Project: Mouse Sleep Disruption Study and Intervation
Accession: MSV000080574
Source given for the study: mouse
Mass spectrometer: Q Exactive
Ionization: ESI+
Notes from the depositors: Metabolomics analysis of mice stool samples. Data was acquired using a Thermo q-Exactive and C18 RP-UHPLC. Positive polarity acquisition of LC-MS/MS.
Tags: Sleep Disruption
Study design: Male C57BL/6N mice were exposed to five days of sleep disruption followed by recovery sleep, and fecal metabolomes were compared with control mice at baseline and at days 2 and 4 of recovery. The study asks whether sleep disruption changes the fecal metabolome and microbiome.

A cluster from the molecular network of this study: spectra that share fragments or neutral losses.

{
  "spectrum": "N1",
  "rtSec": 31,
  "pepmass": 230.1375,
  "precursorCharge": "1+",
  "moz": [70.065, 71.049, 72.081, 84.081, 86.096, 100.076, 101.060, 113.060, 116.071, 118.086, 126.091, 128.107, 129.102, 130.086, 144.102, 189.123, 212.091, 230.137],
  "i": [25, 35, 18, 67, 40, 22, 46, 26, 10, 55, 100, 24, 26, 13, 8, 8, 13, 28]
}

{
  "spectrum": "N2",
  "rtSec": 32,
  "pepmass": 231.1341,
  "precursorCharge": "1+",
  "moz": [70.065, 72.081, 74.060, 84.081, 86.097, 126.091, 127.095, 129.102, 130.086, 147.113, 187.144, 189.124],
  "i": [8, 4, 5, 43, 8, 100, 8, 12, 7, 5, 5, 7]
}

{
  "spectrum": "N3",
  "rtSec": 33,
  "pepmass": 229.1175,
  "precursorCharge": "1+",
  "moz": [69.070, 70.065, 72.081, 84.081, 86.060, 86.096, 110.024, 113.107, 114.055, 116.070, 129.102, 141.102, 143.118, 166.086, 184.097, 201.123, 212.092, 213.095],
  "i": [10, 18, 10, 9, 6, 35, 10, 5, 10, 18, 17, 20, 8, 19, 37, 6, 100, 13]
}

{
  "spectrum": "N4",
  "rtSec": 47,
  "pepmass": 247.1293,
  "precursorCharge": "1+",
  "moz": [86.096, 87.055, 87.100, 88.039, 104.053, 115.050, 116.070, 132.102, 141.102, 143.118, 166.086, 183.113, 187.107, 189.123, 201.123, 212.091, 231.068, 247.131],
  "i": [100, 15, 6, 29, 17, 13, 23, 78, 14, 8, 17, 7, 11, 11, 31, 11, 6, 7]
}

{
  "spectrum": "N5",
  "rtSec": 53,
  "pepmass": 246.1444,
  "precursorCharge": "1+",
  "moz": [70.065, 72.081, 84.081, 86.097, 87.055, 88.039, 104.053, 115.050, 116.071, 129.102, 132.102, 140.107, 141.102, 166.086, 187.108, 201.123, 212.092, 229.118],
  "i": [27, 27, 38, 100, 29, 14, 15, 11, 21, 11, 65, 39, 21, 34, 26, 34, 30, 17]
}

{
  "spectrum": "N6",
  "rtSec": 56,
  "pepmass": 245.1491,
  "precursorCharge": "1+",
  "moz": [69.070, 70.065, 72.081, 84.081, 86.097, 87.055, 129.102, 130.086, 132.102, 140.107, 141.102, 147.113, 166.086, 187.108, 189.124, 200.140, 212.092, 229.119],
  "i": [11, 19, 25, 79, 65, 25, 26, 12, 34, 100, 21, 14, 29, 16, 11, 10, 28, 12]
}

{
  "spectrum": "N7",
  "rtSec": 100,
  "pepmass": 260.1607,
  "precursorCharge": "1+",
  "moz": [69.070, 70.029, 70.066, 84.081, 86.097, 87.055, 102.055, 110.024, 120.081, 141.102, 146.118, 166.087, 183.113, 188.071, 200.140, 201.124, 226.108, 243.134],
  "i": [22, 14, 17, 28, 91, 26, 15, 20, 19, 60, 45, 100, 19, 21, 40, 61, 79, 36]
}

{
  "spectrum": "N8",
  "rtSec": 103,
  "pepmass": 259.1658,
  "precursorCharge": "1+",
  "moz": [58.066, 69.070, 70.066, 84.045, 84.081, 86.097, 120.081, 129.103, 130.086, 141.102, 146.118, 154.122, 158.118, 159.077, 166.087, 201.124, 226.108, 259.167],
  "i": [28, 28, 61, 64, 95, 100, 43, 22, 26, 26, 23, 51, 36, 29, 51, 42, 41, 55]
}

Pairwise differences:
N4 = N5 +O -HN (0.985)
N5 = N6 +N -CH (0.995)
N7 = N5 +CH2 (14.016)
N5 = N3 +H3N (17.027)
N8 = N6 +CH2 (14.017)
N6 = N2 +CH2 (14.015)
N2 = N1 +N -CH (0.997)

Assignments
N4: [M+H]+ of aspartylleucine (C10H18N2O5); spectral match. CC(C)CC(NC(=O)C(N)CC(=O)O)C(=O)O A positional isomer or stereoisomer could give the same spectrum. Compound class: Organic acids and derivatives > Carboxylic acids and derivatives.
N5: The ion is C10H20N3O4+. Class: Carboxylic acids and derivatives. Estimated probability 1.00.
N6: C11H21N2O4+; most likely C11H20N2O4 as [M+H]+. No structure assigned. Class: Carboxylic acids and derivatives.
N7: C11H22N3O4+; most likely C11H21N3O4 as [M+H]+. No structure assigned. Class: Carboxylic acids and derivatives.
N3: The ion is C10H17N2O4+. Class: Carboxylic acids and derivatives.
N8: C12H23N2O4+; most likely C12H22N2O4 as [M+H]+. No structure assigned.
N2: The ion is C10H19N2O4+. Class: Carboxylic acids and derivatives.
N1: C11H20NO4+; most likely C11H19NO4 as [M+H]+. No structure assigned. Class: Carboxylic acids and derivatives.
